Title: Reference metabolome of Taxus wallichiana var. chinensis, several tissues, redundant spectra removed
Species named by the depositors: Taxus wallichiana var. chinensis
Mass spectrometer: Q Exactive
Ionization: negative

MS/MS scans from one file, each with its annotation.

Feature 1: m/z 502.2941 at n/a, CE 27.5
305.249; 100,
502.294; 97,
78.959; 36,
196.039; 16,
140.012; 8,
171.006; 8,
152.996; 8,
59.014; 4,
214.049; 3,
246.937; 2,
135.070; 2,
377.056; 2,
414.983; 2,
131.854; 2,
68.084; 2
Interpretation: Lipid: LPE 20:3 (C25H46NO7P, [M-H]-).
Peak assignments: 59.014 C2H3O2-; 78.959 O3P-; 140.012 C2H7NO4P-; 152.996 C3H6O5P-; 171.006 C3H8O6P-; 196.039 C5H11NO5P-; 305.249 C20H33O2- loss of C5H12NO5P; 502.294 C25H45NO7P- (precursor)

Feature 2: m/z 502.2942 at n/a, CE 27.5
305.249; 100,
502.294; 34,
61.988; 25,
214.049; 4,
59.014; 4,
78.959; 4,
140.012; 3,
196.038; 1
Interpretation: LPE 20:3, C25H46NO7P, [M-H]-; lysophosphatidylethanolamine by its class-specific fragments. The chain is known only by its carbons and double bonds.
Peak assignments: 214.049 C5H13NO6P-; 305.249 C20H33O2- loss of C5H12NO5P; 502.294 C25H45NO7P- (precursor)

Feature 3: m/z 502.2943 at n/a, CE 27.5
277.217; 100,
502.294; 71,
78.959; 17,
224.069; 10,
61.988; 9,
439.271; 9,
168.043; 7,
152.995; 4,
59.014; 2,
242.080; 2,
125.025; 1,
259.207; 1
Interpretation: Likely formula C25H46NO7P ([M-H]-, ion C25H45NO7P-). Likely class: Glycerophospholipids.
Chance of each structure for C25H46NO7P [M-H]-: CCC=CCC=CCC=CCCCCCCCC(=O)OCC(O)COP(=O)(O)OCCN(C)C, p=0.43; other, p=0.57
Peak assignments: 78.959 O3P-; 152.995 C3H6O5P-; 168.043 C4H11NO4P-; 224.069 C7H15NO5P-; 277.217 C18H29O2-; 502.294 C25H45NO7P- (precursor)

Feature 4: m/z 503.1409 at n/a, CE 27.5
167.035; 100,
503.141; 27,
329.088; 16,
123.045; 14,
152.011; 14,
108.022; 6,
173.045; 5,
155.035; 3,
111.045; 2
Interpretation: Likely formula C21H28O14 ([M-H]-, ion C21H27O14-). Likely class: Tannins.
Peak assignments: 123.045 C7H7O2-; 152.011 C7H4O4-•; 167.035 C8H7O4-; 173.045 C7H9O5-; 329.088 C14H17O9- loss of C7H10O5; 503.141 C21H27O14- (precursor)

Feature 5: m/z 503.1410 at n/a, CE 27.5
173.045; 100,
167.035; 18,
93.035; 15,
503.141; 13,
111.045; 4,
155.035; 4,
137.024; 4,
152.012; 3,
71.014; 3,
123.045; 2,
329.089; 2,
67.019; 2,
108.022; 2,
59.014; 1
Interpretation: Likely formula C21H28O14 ([M-H]-, ion C21H27O14-). Likely class: Tannins.
Peak assignments: 93.035 C6H5O-; 111.045 C6H7O2-; 167.035 C8H7O4-; 173.045 C7H9O5-; 503.141 C21H27O14- (precursor)

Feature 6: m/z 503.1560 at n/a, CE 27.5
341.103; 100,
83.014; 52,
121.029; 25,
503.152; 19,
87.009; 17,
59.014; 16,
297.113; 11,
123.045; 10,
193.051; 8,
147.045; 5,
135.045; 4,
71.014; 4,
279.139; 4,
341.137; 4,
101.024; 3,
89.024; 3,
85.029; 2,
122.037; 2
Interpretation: Likely formula C25H28O11 ([M-H]-, ion C25H27O11-). Likely class: Lignan glycosides.
Peak assignments: 59.014 C2H3O2-; 71.014 C3H3O2-; 83.014 C4H3O2-; 87.009 C3H3O3-; 121.029 C7H5O2-; 123.045 C7H7O2-; 135.045 C8H7O2-; 147.045 C9H7O2-; 193.051 C10H9O4-; 297.113 C18H17O4-; 341.103 C19H17O6- loss of C6H10O5; 503.152 C25H27O11- (precursor)

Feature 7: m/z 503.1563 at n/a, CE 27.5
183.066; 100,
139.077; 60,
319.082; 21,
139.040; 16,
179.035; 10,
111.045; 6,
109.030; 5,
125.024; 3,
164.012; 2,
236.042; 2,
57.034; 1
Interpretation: Ion formula probably C25H27O11-.
Peak assignments: 109.030 C6H5O2-; 111.045 C6H7O2-; 139.040 C7H7O3-; 139.077 C8H11O2-; 179.035 C9H7O4-; 183.066 C9H11O4-; 319.082 C16H15O7- loss of C9H12O4

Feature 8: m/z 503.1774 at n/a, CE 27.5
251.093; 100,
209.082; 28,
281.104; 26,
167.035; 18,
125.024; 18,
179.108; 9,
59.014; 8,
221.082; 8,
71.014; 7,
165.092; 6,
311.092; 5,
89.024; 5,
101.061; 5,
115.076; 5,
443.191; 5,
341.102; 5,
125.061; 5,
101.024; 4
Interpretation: The ion is C22H31O13-.
Peak assignments: 59.014 C2H3O2-; 71.014 C3H3O2-; 89.024 C3H5O3-; 101.024 C4H5O3-; 101.061 C5H9O2-; 115.076 C6H11O2-; 125.024 C6H5O3-; 125.061 C7H9O2-; 165.092 C10H13O2-; 167.035 C8H7O4-; 179.108 C11H15O2-; 209.082 C11H13O4-; 221.082 C12H13O4-; 251.093 C13H15O5-; 281.104 C14H17O6-

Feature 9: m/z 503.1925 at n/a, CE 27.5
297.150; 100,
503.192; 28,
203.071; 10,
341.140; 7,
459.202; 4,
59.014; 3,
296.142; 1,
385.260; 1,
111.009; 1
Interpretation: Likely formula C26H32O10 ([M-H]-, ion C26H31O10-).
Peak assignments: 203.071 C12H11O3-; 297.150 C19H21O3-; 341.140 C20H21O5- loss of C6H10O5; 459.202 C25H31O8- loss of CO2; 503.192 C26H31O10- (precursor)

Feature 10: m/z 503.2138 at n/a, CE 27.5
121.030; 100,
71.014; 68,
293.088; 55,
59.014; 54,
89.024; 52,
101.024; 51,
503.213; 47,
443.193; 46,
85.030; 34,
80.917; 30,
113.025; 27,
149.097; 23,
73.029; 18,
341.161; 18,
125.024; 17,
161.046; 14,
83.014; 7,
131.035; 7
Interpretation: The ion is C23H35O12-.
Peak assignments: 59.014 C2H3O2-; 71.014 C3H3O2-; 73.029 C3H5O2-; 83.014 C4H3O2-; 85.030 C4H5O2-; 89.024 C3H5O3-; 101.024 C4H5O3-; 113.025 C5H5O3-; 121.030 C7H5O2-; 125.024 C6H5O3-; 131.035 C5H7O4-; 149.097 C10H13O-; 161.046 C6H9O5-; 293.088 C11H17O9-; 341.161 C17H25O7- loss of C6H10O5; 443.193 C21H31O10- loss of C2H4O2; 503.213 C23H35O12- (precursor)

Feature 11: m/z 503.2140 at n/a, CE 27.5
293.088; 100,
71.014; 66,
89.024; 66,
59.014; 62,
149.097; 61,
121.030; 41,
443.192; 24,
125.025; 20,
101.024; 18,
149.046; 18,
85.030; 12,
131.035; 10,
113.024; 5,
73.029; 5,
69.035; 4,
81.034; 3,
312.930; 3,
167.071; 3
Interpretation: The ion is C23H35O12-.
Peak assignments: 59.014 C2H3O2-; 69.035 C4H5O-; 71.014 C3H3O2-; 73.029 C3H5O2-; 85.030 C4H5O2-; 89.024 C3H5O3-; 101.024 C4H5O3-; 113.024 C5H5O3-; 121.030 C7H5O2-; 125.025 C6H5O3-; 131.035 C5H7O4-; 149.046 C5H9O5-; 149.097 C10H13O-; 293.088 C11H17O9-; 443.192 C21H31O10- loss of C2H4O2

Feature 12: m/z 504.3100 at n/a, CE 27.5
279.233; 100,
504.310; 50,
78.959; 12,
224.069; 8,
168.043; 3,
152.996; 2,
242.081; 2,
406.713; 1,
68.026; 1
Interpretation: Likely formula C25H48NO7P ([M-H]-, ion C25H47NO7P-). Likely class: Glycerophospholipids.
Chance of each structure for C25H48NO7P [M-H]-: CCCCCC=CCC=CCCCCCCCC(=O)OCC(O)COP(=O)(O)OCCN(C)C (in silico), p=0.13; CCCCCC=CCC=CCCCCCCCC(=O)OC(CO)COP(=O)(O)OCCN(C)C, p=0.13; other, p=0.74
Peak assignments: 78.959 O3P-; 224.069 C7H15NO5P-; 279.233 C18H31O2-; 504.310 C25H47NO7P- (precursor)

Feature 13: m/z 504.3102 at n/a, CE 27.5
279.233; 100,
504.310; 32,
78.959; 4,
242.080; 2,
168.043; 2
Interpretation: Likely formula C25H48NO7P ([M-H]-, ion C25H47NO7P-). Likely class: Glycerophospholipids.
Chance of each structure for C25H48NO7P [M-H]-: CCCCCC=CCC=CCCCCCCCC(=O)OCC(O)COP(=O)(O)OCCN(C)C (in silico), p=0.13; CCCCCC=CCC=CCCCCCCCC(=O)OC(CO)COP(=O)(O)OCCN(C)C, p=0.13; other, p=0.74
Peak assignments: 279.233 C18H31O2-; 504.310 C25H47NO7P- (precursor)

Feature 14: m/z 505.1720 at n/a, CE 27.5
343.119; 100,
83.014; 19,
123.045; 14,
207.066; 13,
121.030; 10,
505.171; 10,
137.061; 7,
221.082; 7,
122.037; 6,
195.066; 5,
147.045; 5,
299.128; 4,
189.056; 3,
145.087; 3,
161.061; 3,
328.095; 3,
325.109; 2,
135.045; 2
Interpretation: Likely formula C25H30O11 ([M-H]-, ion C25H29O11-). Likely class: Lignan glycosides.
Peak assignments: 83.014 C4H3O2-; 121.030 C7H5O2-; 123.045 C7H7O2-; 137.061 C8H9O2-; 147.045 C9H7O2-; 195.066 C10H11O4-; 207.066 C11H11O4-; 221.082 C12H13O4-; 343.119 C19H19O6- loss of C6H10O5; 505.171 C25H29O11- (precursor)

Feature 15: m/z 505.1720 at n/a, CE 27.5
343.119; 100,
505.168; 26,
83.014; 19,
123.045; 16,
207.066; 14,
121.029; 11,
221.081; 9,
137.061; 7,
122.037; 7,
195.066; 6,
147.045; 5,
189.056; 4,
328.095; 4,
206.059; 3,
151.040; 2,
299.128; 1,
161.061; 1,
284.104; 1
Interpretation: Likely formula C25H30O11 ([M-H]-, ion C25H29O11-). Likely class: Lignan glycosides.
Peak assignments: 83.014 C4H3O2-; 121.029 C7H5O2-; 123.045 C7H7O2-; 137.061 C8H9O2-; 147.045 C9H7O2-; 189.056 C11H9O3-; 195.066 C10H11O4-; 207.066 C11H11O4-; 221.081 C12H13O4-; 343.119 C19H19O6- loss of C6H10O5; 505.168 C25H29O11- (precursor)

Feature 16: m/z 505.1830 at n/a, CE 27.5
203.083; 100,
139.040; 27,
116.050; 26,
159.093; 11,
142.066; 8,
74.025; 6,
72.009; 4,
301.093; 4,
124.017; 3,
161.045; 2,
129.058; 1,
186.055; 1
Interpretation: Ion formula probably C24H29N2O10-. Likely class: Carboxylic acids and derivatives.
Peak assignments: 72.009 C2H2NO2-; 74.025 C2H4NO2-; 116.050 C8H6N-; 139.040 C7H7O3-; 142.066 C10H8N-; 159.093 C10H11N2-; 203.083 C11H11N2O2-

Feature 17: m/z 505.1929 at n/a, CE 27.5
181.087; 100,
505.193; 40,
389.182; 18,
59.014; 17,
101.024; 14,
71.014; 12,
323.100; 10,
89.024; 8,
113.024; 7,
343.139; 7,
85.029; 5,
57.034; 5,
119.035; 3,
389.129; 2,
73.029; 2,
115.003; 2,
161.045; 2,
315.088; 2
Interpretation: The ion is C22H33O13-.
Peak assignments: 57.034 C3H5O-; 59.014 C2H3O2-; 71.014 C3H3O2-; 85.029 C4H5O2-; 89.024 C3H5O3-; 101.024 C4H5O3-; 113.024 C5H5O3-; 181.087 C10H13O3-; 323.100 C12H19O10- loss of C10H14O3; 343.139 C16H23O8- loss of C6H10O5; 389.182 C18H29O9- loss of C4H4O4; 505.193 C22H33O13- (precursor)

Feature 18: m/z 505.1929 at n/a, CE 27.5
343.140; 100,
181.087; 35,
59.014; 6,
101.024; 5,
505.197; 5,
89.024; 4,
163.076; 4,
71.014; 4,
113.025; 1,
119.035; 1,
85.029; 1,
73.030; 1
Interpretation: The ion is C22H33O13-. Likely class: Fatty Acyls.
Peak assignments: 59.014 C2H3O2-; 89.024 C3H5O3-; 101.024 C4H5O3-; 163.076 C10H11O2-; 181.087 C10H13O3-; 343.140 C16H23O8- loss of C6H10O5; 505.197 C22H33O13- (precursor)

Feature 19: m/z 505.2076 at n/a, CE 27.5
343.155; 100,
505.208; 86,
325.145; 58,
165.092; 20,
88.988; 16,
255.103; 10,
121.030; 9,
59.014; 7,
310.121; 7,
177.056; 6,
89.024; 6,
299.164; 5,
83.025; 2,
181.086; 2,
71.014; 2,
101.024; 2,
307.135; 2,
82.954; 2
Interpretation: Likely formula C26H34O10 ([M-H]-, ion C26H33O10-).
Peak assignments: 59.014 C2H3O2-; 88.988 C2HO4-; 89.024 C3H5O3-; 121.030 C7H5O2-; 165.092 C10H13O2-; 177.056 C10H9O3-; 255.103 C16H15O3-; 325.145 C20H21O4- loss of C6H12O6; 343.155 C20H23O5- loss of C6H10O5; 505.208 C26H33O10- (precursor)

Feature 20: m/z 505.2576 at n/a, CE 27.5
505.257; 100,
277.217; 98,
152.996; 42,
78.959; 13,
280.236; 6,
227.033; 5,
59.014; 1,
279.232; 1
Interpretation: LPG 18:3, C24H43O9P, [M-H]-; lysophosphatidylglycerol by its class-specific fragments. Double-bond position and branching are not determined.
Peak assignments: 78.959 O3P-; 152.996 C3H6O5P-; 227.033 C6H12O7P-; 277.217 C18H29O2-; 505.257 C24H42O9P- (precursor)

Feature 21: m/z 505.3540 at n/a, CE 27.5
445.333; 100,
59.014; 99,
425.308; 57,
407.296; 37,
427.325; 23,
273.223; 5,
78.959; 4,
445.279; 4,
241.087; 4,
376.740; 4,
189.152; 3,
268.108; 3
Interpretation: The ion is C30H49O6-. Likely class: Steroids and steroid derivatives.
Peak assignments: 59.014 C2H3O2-; 273.223 C19H29O-; 407.296 C28H39O2- loss of C2H10O4; 425.308 C28H41O3- loss of C2H8O3; 445.333 C28H45O4- loss of C2H4O2

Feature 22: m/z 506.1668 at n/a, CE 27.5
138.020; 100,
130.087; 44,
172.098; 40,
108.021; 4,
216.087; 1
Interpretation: Ion formula probably C24H28NO11-.
Peak assignments: 130.087 C6H12NO2-; 138.020 C6H4NO3-; 172.098 C8H14NO3-

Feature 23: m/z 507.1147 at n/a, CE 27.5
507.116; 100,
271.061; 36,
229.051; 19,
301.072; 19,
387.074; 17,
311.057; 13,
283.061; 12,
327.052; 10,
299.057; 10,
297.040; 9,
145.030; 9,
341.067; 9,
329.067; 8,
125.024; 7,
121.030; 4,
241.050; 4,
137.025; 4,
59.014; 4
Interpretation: Likely formula C23H24O13 ([M-H]-, ion C23H23O13-).
Peak assignments: 59.014 C2H3O2-; 121.030 C7H5O2-; 125.024 C6H5O3-; 137.025 C7H5O3-; 145.030 C9H5O2-; 229.051 C13H9O4-; 271.061 C15H11O5-; 283.061 C16H11O5-; 297.040 C16H9O6-; 299.057 C16H11O6-; 301.072 C16H13O6-; 311.057 C17H11O6- loss of C6H12O7; 327.052 C17H11O7- loss of C6H12O6; 329.067 C17H13O7- loss of C6H10O6; 341.067 C18H13O7- loss of C5H10O6; 507.116 C23H23O13- (precursor)

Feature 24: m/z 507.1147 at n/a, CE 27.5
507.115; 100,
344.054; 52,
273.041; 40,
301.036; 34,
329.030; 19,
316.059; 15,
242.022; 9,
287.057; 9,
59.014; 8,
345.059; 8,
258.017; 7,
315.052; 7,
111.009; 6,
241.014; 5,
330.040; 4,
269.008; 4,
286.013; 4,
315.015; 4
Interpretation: Likely formula C23H24O13 ([M-H]-, ion C23H23O13-). Likely class: Flavonoids.
Chance of each structure for C23H24O13 [M-H]-: Syringetin-3-O-glucoside, COc1cc(-c2oc3cc(O)cc(O)c3c(=O)c2OC2OC(CO)C(O)C(O)C2O)cc(OC)c1O, p=0.10; other, p=0.90
Peak assignments: 59.014 C2H3O2-; 111.009 C5H3O3-; 273.041 C14H9O6-; 287.057 C15H11O6-; 301.036 C15H9O7-; 316.059 C16H12O7-•; 329.030 C16H9O8- loss of C7H14O5; 344.054 C17H12O8-•; 507.115 C23H23O13- (precursor)

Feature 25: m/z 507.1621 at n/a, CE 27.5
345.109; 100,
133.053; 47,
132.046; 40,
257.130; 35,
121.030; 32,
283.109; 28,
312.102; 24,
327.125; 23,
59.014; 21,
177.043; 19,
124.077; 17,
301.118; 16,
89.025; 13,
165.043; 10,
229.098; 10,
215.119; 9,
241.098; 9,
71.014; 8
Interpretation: Likely formula C23H28N2O11 ([M-H]-, ion C23H27N2O11-).
Peak assignments: 59.014 C2H3O2-; 71.014 C3H3O2-; 89.025 C3H5O3-; 121.030 C7H5O2-; 124.077 C7H10NO-; 132.046 C8H6NO-; 133.053 C8H7NO-•; 165.043 C8H7NO3-•; 177.043 C9H7NO3-•; 215.119 C13H15N2O-; 229.098 C13H13N2O2-; 241.098 C14H13N2O2-; 257.130 C15H17N2O2-; 283.109 C16H15N2O3-; 312.102 C18H16O5-•; 345.109 C17H17N2O6- loss of C6H10O5

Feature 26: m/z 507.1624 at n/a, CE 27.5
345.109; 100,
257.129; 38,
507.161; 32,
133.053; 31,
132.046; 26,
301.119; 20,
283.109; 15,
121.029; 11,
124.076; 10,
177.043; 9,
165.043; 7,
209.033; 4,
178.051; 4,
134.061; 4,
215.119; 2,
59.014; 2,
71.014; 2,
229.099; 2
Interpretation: Likely formula C23H28N2O11 ([M-H]-, ion C23H27N2O11-).
Peak assignments: 121.029 C7H5O2-; 124.076 C7H10NO-; 132.046 C8H6NO-; 133.053 C8H7NO-•; 257.129 C15H17N2O2-; 283.109 C16H15N2O3-; 301.119 C16H17N2O4-; 345.109 C17H17N2O6- loss of C6H10O5; 507.161 C23H27N2O11- (precursor)

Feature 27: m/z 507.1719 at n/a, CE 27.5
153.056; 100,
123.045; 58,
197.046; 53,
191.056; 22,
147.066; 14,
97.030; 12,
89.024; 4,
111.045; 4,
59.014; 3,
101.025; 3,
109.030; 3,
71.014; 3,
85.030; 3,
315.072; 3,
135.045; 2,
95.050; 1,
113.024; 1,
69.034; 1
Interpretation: Ion formula probably C21H31O14-.
Peak assignments: 89.024 C3H5O3-; 97.030 C5H5O2-; 111.045 C6H7O2-; 123.045 C7H7O2-; 147.066 C6H11O4-; 153.056 C8H9O3-; 191.056 C7H11O6-; 197.046 C9H9O5-

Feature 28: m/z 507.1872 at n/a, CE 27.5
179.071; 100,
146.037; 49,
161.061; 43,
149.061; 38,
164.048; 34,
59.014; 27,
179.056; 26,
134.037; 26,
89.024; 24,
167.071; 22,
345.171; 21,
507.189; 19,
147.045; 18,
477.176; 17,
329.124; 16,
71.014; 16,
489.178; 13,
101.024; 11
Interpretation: Likely formula C25H32O11 ([M-H]-, ion C25H31O11-). Likely class: Lignan glycosides.
Peak assignments: 59.014 C2H3O2-; 71.014 C3H3O2-; 89.024 C3H5O3-; 101.024 C4H5O3-; 134.037 C8H6O2-•; 146.037 C9H6O2-•; 147.045 C9H7O2-; 149.061 C9H9O2-; 161.061 C10H9O2-; 164.048 C9H8O3-•; 167.071 C9H11O3-; 179.056 C6H11O6-; 179.071 C10H11O3-; 329.124 C15H21O8- loss of C10H10O3; 345.171 C20H25O5- loss of C5H6O6; 477.176 C24H29O10- loss of CH2O; 489.178 C25H29O10- loss of H2O; 507.189 C25H31O11- (precursor)

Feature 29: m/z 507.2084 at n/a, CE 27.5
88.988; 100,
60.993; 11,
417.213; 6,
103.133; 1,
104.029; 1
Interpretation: Ion formula probably C22H35O13-.
Peak assignments: 60.993 CHO3-; 88.988 C2HO4-; 417.213 C20H33O9- loss of C2H2O4
